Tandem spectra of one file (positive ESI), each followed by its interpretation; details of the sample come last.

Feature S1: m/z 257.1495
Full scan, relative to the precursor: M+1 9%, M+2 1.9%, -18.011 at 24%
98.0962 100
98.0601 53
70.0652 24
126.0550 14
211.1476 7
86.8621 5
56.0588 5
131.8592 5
Ion C12H21N2O4+, likely [M+H]+ of C12H20N2O4; structure open. Likely class: Carboxylic acids and derivatives. Confidence 0.75. Eluted at 910 s. Collision energy 50.
Peak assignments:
  70.0652 = C4H8N+
  98.0601 = C5H8NO+
  98.0962 = C6H12N+
  126.0550 = C6H8NO2+
Chance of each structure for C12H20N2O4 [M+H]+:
  0.10 CCC(C)C(NC(=O)CN1CCCC1=O)C(=O)O
  0.06 CC(C)CC(NC(=O)C1CCCN1C=O)C(=O)O (in silico)
  0.05 CCC(C)C(NC(=O)C1CCCN1C=O)C(=O)O (in silico)
  0.03 CC(C)CC(NC(=O)CN1CCCC1=O)C(=O)O
  0.76 other

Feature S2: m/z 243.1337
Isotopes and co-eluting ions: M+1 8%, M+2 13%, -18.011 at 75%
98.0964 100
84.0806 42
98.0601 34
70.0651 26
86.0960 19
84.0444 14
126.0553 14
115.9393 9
Composition C11H19N2O4+; not identified further. Confidence 0.99. Eluted at 910 s. Collision energy 50.
Peak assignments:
  70.0651 = C4H8N+
  84.0444 = C4H6NO+
  84.0806 = C5H10N+
  86.0960 = C5H12N+
  98.0601 = C5H8NO+
  98.0964 = C6H12N+
  126.0553 = C6H8NO2+

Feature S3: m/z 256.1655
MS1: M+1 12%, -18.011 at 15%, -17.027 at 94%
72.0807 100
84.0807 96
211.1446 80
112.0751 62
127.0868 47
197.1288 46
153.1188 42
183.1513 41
Composition C12H22N3O3+; not identified further. Likely class: Carboxylic acids and derivatives. Confidence 0.99. Eluted at 910 s. Collision energy 50.
Peak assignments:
  72.0807 = C4H10N+
  84.0807 = C5H10N+
  112.0751 = C6H10NO+
  127.0868 = C6H11N2O+
  197.1288 = C10H17N2O2+
  211.1446 = C11H19N2O2+

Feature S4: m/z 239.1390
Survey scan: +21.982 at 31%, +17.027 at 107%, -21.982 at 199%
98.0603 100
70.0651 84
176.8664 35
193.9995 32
Composition C12H19N2O3+; not identified further. This ion alone may not settle the call. Confidence 0.92. Eluted at 910 s. Collision energy 50.
Peak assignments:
  70.0651 = C4H8N+
  98.0603 = C5H8NO+

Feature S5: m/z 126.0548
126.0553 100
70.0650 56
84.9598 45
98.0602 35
Composition C6H8NO2+; not identified further. Confidence 0.98. Eluted at 910 s. Collision energy 50.
Peak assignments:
  70.0650 = C4H8N+
  98.0602 = C5H8NO+
  126.0553 = C6H8NO2+ (precursor)

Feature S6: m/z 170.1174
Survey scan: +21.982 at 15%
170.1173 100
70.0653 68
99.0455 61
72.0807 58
Ion C9H16NO2+, likely [M+H]+ of C9H15NO2; structure open. Confidence 0.90. Eluted at 910 s. Collision energy 50.
Peak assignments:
  70.0653 = C4H8N+
  72.0807 = C4H10N+
  170.1173 = C9H16NO2+ (precursor)
Chance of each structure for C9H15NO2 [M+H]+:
  0.13 2-methyl-4-pyrrolidin-1-ylbut-2-enoic acid, CC(=CCN1CCCC1)C(=O)O
  0.06 5-pyrrolidin-1-ylpent-3-enoic acid, O=C(O)CC=CCN1CCCC1
  0.81 other

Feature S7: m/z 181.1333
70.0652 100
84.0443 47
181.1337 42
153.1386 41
Composition C10H17N2O+; not identified further. Confidence 1.00. Eluted at 910 s. Collision energy 50.
Peak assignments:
  70.0652 = C4H8N+
  84.0443 = C4H6NO+
  153.1386 = C9H17N2+
  181.1337 = C10H17N2O+ (precursor)

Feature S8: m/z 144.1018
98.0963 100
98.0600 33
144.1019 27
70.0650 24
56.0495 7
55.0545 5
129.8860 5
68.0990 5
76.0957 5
Composition C7H14NO2+; not identified further. Confidence 1.00. Eluted at 911 s. Collision energy 50.
Peak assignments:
  55.0545 = C4H7+
  56.0495 = C3H6N+
  70.0650 = C4H8N+
  98.0600 = C5H8NO+
  98.0963 = C6H12N+
  144.1019 = C7H14NO2+ (precursor)

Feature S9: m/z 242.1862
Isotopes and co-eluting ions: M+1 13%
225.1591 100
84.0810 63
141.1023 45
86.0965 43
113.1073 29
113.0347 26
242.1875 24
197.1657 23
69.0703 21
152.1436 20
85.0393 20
Ion C12H24N3O2+, likely [M+H]+ of C12H23N3O2; structure open. Confidence 0.74. Eluted at 911 s. Collision energy 50.
Peak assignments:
  69.0703 = C5H9+
  84.0810 = C5H10N+
  85.0393 = C3H5N2O+
  86.0965 = C5H12N+
  113.0347 = C4H5N2O2+
  113.1073 = C6H13N2+
  141.1023 = C7H13N2O+
  152.1436 = C10H18N+
  225.1591 = C12H21N2O2+
  242.1875 = C12H24N3O2+ (precursor)
Chance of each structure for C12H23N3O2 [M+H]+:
  0.34 3-(4-aminobutyl)-6-(2-methylpropyl)piperazine-2,5-dione, CC(C)CC1NC(=O)C(CCCCN)NC1=O
  0.12 3-(4-aminobutyl)-6-[(2S)-butan-2-yl]piperazine-2,5-dione, CCC(C)C1NC(=O)C(CCCCN)NC1=O (in silico)
  0.54 other

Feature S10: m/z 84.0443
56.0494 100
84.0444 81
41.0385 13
Composition C4H6NO+; not identified further. Confidence 1.00. Eluted at 911 s. Collision energy 50.
Peak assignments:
  41.0385 = C3H5+
  56.0494 = C3H6N+
  84.0444 = C4H6NO+ (precursor)

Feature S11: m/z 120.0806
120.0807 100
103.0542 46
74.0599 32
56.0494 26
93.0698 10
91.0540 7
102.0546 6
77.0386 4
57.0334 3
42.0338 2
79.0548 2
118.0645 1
Composition C8H10N+; not identified further. May be an in-source fragment. Confidence 1.00. Eluted at 912 s. Collision energy 50.
Peak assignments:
  42.0338 = C2H4N+
  56.0494 = C3H6N+
  77.0386 = C6H5+
  91.0540 = C7H7+
  93.0698 = C7H9+
  103.0542 = C8H7+
  120.0807 = C8H10N+ (precursor)

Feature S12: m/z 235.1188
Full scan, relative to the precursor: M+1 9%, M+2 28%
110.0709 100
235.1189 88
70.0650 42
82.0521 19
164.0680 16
Cyclo(his-pro), O=C1C(Cc2cnc[nH]2)N=C(O)C2CCCN12; C11H14N4O2, [M+H]+. No standard was run. Likely class: Carboxylic acids and derivatives. Confidence 0.96. Eluted at 912 s. Collision energy 50.
Peak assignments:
  70.0650 = C4H8N+ pyrrolinium (proline/pyrrolidine immonium)
  110.0709 = C5H8N3+ histidine immonium
  235.1189 = C11H15N4O2+ (precursor)
Chance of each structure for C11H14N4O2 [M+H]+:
  0.96 Cyclo(his-pro), O=C1C(Cc2cnc[nH]2)N=C(O)C2CCCN12
  0.04 other

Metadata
Acquired on: Thermo Orbitrap Exploris 240
Run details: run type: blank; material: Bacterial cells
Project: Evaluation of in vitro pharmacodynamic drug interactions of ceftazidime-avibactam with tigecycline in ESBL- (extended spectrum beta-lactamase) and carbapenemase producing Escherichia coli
